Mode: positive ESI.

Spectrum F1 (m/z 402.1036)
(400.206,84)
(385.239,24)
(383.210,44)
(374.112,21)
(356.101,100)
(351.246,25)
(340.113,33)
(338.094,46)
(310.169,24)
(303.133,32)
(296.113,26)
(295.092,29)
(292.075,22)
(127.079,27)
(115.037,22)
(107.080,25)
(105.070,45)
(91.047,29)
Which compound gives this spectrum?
Unknown. RT 11.5 min.

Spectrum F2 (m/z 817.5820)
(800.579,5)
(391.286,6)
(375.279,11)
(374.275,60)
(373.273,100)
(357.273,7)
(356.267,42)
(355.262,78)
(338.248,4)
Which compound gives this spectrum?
Assigned ions: 391.286 C24H39O4+, 373.273 C24H37O3+, 355.262 C24H35O2+. The ion is C48H81O10+. RT 12.7 min.
Chance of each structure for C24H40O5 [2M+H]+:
- cholic acid, CC(CCC(=O)O)C1CCC2C3C(O)CC4CC(O)CCC4(C)C3CC(O)C12C (0.30)
- something else (0.70)

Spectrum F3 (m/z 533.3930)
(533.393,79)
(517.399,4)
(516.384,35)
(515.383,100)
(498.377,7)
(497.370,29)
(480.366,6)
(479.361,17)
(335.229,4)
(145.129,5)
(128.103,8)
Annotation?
C31H53N2O5+; most likely C31H52N2O5 as [M+H]+. No structure assigned. Likely class: Steroids and steroid derivatives. RT 13.6 min.
Chance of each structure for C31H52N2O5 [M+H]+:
- CC(=O)NCCCCCNC(=O)CCC(C)C1CCC2C3C(=O)CC4CC(O)CCC4(C)C3CC(O)C12C (in silico) (0.19)
- something else (0.81)

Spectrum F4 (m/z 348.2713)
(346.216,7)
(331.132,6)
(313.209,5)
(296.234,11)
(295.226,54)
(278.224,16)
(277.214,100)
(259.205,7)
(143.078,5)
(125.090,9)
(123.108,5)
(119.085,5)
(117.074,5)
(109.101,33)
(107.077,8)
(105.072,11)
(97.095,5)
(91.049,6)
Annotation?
C18H38NO5+; most likely C18H34O5 as [M+NH4]+. No structure assigned. RT 14.1 min.

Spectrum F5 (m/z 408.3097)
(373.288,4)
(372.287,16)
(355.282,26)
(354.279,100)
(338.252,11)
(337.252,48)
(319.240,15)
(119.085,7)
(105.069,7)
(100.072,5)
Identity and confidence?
The ion is C24H42NO4+. RT 14.4 min.

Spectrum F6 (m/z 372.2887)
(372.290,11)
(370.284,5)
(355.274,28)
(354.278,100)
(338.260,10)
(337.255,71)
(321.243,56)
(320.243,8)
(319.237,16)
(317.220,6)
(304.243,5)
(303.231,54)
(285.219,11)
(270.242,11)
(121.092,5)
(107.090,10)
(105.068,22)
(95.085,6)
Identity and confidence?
Fragments: 354.278 C24H36NO+, 337.255 C24H33O+, 303.231 C20H31O2+, 105.068 C8H9+. The ion is C24H38NO2+. RT 14.4 min.

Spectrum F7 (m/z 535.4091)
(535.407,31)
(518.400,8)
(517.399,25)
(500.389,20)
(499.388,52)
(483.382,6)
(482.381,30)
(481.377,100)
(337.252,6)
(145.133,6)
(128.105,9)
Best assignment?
Fragment formulas: 517.399 C31H53N2O4+, 499.388 C31H51N2O3+, 481.377 C31H49N2O2+, 128.105 C7H14NO+. The ion is C31H55N2O5+. RT 14.8 min.

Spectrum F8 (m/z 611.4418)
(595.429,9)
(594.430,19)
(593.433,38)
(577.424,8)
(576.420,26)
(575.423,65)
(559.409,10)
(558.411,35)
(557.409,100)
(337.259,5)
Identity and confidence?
C37H59N2O5+; most likely C37H58N2O5 as [M+H]+. No structure assigned. RT 15.6 min.
Chance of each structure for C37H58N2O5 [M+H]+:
- CC(CCC(=O)NCCCCCNC(=O)Cc1ccccc1)C1CCC2C3C(O)CC4CC(O)CCC4(C)C3CC(O)C12C (in silico) (0.15)
- Cc1ccc(C(=O)NCCCCCNC(=O)CCC(C)C2CCC3C4C(O)CC5CC(O)CCC5(C)C4CC(O)C23C)cc1 (in silico) (0.05)
- something else (0.80)

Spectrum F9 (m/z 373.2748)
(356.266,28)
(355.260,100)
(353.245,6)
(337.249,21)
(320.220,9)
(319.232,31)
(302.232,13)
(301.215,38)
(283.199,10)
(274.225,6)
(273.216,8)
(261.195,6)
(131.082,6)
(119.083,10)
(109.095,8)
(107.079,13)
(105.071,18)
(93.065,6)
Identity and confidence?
The ion is C24H37O3+. RT 16.3 min.

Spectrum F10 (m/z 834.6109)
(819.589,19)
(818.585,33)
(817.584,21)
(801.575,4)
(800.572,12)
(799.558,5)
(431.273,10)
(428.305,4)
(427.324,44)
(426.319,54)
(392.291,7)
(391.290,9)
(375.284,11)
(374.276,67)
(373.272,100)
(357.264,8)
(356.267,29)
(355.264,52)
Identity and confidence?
Peaks explained: 426.319 C24H44NO5+, 373.272 C24H37O3+, 355.264 C24H35O2+. The ion is C48H84NO10+. RT 16.3 min.

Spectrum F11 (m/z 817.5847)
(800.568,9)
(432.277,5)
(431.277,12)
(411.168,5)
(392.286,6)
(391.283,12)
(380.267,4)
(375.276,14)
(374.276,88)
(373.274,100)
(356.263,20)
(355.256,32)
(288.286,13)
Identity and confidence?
Fragments: 431.277 C26H39O5+, 391.283 C24H39O4+, 375.276 C20H39O6+, 373.274 C24H37O3+. The ion is C48H81O10+. RT 16.4 min.
Chance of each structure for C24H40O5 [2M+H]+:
- cholic acid, CC(CCC(=O)O)C1CCC2C3C(O)CC4CC(O)CCC4(C)C3CC(O)C12C (0.30)
- 1,3,12-Trihydroxycholan-24-oic acid, CC(CCC(=O)O)C1CCC2C3CCC4CC(O)CC(O)C4(C)C3CC(O)C12C (0.04)
- 3alpha,11beta,12beta-Trihydroxy-5beta-cholan-24-oic Acid, CC(CCC(=O)O)C1CCC2C3CCC4CC(O)CCC4(C)C3C(O)C(O)C12C (0.04)
- 6a,12a-Dihydroxylithocholic acid, CC(CCC(=O)O)C1CCC2C3CC(O)C4CC(O)CCC4(C)C3CC(O)C12C (0.03)
- 3a,4b,12a-Trihydroxy-5b-cholanoic acid, CC(CCC(=O)O)C1CCC2C3CCC4C(O)C(O)CCC4(C)C3CC(O)C12C (0.03)
- something else (0.56)

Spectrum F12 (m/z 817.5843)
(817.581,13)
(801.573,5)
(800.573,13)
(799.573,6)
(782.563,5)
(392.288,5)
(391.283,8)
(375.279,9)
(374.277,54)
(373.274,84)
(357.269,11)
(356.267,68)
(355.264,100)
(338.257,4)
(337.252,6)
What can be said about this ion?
Peaks explained: 799.573 C48H79O9+, 391.283 C24H39O4+, 373.274 C24H37O3+, 355.264 C24H35O2+. The ion is C48H81O10+. RT 16.5 min.

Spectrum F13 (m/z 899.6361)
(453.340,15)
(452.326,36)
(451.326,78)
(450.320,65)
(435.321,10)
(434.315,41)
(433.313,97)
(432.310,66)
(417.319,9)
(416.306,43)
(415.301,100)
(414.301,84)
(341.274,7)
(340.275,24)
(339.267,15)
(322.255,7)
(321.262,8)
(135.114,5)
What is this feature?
The ion is C52H87N2O10+. Likely class: Steroids and steroid derivatives. RT 16.8 min.

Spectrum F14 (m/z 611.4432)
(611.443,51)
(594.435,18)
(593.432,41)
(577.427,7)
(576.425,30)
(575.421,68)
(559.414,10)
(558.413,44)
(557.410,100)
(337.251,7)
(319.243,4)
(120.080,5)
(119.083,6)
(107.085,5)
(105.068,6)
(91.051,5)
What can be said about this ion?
Assigned ions: 593.432 C37H57N2O4+, 575.421 C37H55N2O3+, 557.410 C37H53N2O2+, 337.251 C24H33O+, 119.083 C9H11+, 105.068 C8H9+. C37H59N2O5+; most likely C37H58N2O5 as [M+H]+. No structure assigned. RT 17.8 min.
Chance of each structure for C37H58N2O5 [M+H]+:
- CC(CCC(=O)NCCCCCNC(=O)Cc1ccccc1)C1CCC2C3C(O)CC4CC(O)CCC4(C)C3CC(O)C12C (in silico) (0.15)
- Cc1ccc(C(=O)NCCCCCNC(=O)CCC(C)C2CCC3C4C(O)CC5CC(O)CCC5(C)C4CC(O)C23C)cc1 (in silico) (0.05)
- something else (0.80)

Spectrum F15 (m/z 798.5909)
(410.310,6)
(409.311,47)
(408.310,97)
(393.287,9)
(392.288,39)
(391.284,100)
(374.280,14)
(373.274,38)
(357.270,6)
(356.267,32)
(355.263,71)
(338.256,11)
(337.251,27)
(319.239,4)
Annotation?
The ion is C48H80NO8+. This ion alone may not settle the call. RT 18.3 min.

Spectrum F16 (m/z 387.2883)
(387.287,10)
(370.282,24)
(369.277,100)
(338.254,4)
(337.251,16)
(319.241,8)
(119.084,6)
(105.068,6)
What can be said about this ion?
The ion is C25H39O3+. RT 20.4 min.

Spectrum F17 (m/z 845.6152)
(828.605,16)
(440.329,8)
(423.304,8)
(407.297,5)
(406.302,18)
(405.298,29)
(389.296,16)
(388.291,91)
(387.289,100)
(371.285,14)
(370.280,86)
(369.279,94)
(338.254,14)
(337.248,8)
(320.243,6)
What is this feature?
The ion is C50H85O10+. Likely class: Steroids and steroid derivatives. RT 20.4 min.

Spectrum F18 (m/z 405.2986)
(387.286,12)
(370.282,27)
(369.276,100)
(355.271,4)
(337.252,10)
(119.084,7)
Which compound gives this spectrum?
The ion is C25H41O4+. Likely class: Steroids and steroid derivatives. RT 20.4 min.

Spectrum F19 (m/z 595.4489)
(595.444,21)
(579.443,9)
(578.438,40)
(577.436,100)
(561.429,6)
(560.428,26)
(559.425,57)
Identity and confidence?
Assigned ions: 577.436 C37H57N2O3+, 559.425 C37H55N2O2+. The ion is C37H59N2O4+. RT 20.6 min.

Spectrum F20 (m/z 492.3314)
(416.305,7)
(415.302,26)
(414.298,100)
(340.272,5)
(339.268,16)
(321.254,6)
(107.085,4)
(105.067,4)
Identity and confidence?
C28H46NO6+; most likely C28H45NO6 as [M+H]+. No structure assigned. RT 20.8 min.
Chance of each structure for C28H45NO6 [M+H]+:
- CC(=O)OC1CCC2(C)C(CCC3C2CC(O)C2(C)C(C(C)CCC(=O)NCC(=O)O)CCC32)C1 (in silico) (0.09)
- CC(=O)OC1CCC2(C)C(C1)CC(O)C1C2CCC2(C)C(C(C)CCC(=O)NCC(=O)O)CCC12 (in silico) (0.03)
- something else (0.88)

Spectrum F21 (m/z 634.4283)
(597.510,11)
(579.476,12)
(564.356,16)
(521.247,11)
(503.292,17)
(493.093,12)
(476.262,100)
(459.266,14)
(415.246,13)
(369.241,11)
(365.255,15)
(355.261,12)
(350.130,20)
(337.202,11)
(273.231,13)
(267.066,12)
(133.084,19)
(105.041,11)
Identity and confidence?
Unassigned. RT 22.1 min.

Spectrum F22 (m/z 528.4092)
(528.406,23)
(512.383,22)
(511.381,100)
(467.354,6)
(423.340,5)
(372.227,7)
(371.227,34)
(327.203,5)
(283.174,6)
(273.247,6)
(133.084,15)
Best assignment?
C26H58NO9+; most likely C26H54O9 as [M+NH4]+. No structure assigned. RT 23.5 min.
Chance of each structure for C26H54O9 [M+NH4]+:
- CCCCCCCCCCOCCOCCOCCOCCOCCOCCOCCOCCO (0.48)
- CC(C)CCCCCCCOCCOCCOCCOCCOCCOCCOCCOCCO (0.05)
- CCCCCC(CCC)COCCOCCOCCOCCOCCOCCOCCOCCO (0.04)
- something else (0.43)

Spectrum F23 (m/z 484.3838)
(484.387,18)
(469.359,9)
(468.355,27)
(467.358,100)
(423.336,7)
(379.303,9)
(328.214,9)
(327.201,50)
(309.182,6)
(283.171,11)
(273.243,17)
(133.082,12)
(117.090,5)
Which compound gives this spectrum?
Fragment formulas: 468.355 C23H50NO8+, 467.358 C24H51O8+, 327.201 C14H31O8+, 283.171 C12H27O7+. The ion is C24H54NO8+. RT 23.5 min.

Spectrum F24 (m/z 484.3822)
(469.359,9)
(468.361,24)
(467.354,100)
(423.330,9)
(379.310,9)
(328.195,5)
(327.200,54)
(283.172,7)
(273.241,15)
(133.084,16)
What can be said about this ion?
Peaks explained: 467.354 C24H51O8+, 423.330 C22H47O7+, 328.195 C13H30NO8+, 327.200 C14H31O8+, 283.172 C12H27O7+, 133.084 C6H13O3+. C24H54NO8+; most likely C24H50O8 as [M+NH4]+. No structure assigned. Likely class: Organooxygen compounds. RT 23.6 min.
Chance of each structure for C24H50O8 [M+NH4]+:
- CCCCCCCCCCOCCOCCOCCOCCOCCOCCOCCO (0.49)
- CC(C)CCCCCCCOCCOCCOCCOCCOCCOCCOCCO (0.10)
- something else (0.41)

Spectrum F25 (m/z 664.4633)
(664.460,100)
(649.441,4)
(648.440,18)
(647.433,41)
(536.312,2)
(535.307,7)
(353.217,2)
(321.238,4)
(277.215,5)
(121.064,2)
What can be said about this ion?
Assigned ions: 647.433 C34H63O11+, 535.307 C26H47O11+, 353.217 C16H33O8+, 321.238 C20H33O3+, 277.215 C18H29O2+, 121.064 C8H9O+. C34H66NO11+; most likely C34H62O11 as [M+NH4]+. No structure assigned. Likely class: Benzene and substituted derivatives. RT 23.6 min.
Chance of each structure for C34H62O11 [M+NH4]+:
- Oxtoxynol-10, CC(C)(C)CC(C)(C)c1ccc(OCCOCCOCCOCCOCCOCCOCCOCCOCCOCCO)cc1 (0.48)
- CCCCCC(C)(C)c1ccc(OCCOCCOCCOCCOCCOCCOCCOCCOCCOCCO)cc1 (0.07)
- CCCCCCCCc1ccc(OCCOCCOCCOCCOCCOCCOCCOCCOCCOCCO)cc1 (0.04)
- CCCCCCCCc1ccccc1OCCOCCOCCOCCOCCOCCOCCOCCOCCOCCO (0.04)
- something else (0.37)

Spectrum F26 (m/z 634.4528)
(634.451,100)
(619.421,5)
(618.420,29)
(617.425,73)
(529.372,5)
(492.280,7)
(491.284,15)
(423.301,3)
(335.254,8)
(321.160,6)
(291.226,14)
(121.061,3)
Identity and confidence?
Fragment formulas: 618.420 C32H60NO10+, 617.425 C33H61O10+, 491.284 C24H43O10+, 335.254 C21H35O3+. The ion is C33H64NO10+. RT 25.2 min.

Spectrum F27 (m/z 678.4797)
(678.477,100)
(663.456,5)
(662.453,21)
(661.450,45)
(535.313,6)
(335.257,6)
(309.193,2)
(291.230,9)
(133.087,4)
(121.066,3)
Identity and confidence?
C35H68NO11+; most likely C35H64O11 as [M+NH4]+. No structure assigned. RT 25.4 min.
Chance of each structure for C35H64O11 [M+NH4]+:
- CCCCCCCCCc1ccc(OCCOCCOCCOCCOCCOCCOCCOCCOCCOCCO)cc1 (0.49)
- CC(C)CCCCCCc1ccc(OCCOCCOCCOCCOCCOCCOCCOCCOCCOCCO)cc1 (0.04)
- CCCCCCCCCc1ccccc1OCCOCCOCCOCCOCCOCCOCCOCCOCCOCCO (0.04)
- CC(C)C(C)CC(C)(C)c1ccc(OCCOCCOCCOCCOCCOCCOCCOCCOCCOCCO)cc1 (0.04)
- CCCCCCC(C)(C)c1ccc(OCCOCCOCCOCCOCCOCCOCCOCCOCCOCCO)cc1 (0.04)
- something else (0.35)

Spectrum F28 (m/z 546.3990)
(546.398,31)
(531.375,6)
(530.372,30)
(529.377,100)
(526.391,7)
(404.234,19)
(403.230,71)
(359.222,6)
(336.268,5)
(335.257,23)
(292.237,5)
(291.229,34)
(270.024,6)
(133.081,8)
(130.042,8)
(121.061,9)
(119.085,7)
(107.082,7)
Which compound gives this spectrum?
The ion is C29H56NO8+. RT 25.4 min.

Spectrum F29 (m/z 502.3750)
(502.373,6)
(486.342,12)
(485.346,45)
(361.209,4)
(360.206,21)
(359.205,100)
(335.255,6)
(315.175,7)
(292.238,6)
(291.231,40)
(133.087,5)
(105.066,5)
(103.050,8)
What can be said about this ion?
C27H52NO7+; most likely C27H48O7 as [M+NH4]+. No structure assigned. RT 25.6 min.
Chance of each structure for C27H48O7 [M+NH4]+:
- CCCCCCC(C)(C)c1ccc(OCCOCCOCCOCCOCCOCCO)cc1 (0.16)
- CCCCCCCCCc1ccc(OCCOCCOCCOCCOCCOCCO)cc1 (0.04)
- something else (0.80)

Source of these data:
Organism: Bacillus subtilis
MS platform: micrOTOF-Q II
Extract: ethyl acetate
Material: bacterial culture extract
Insecticidal activity class: A
Medium: A1 liquid medium
Method: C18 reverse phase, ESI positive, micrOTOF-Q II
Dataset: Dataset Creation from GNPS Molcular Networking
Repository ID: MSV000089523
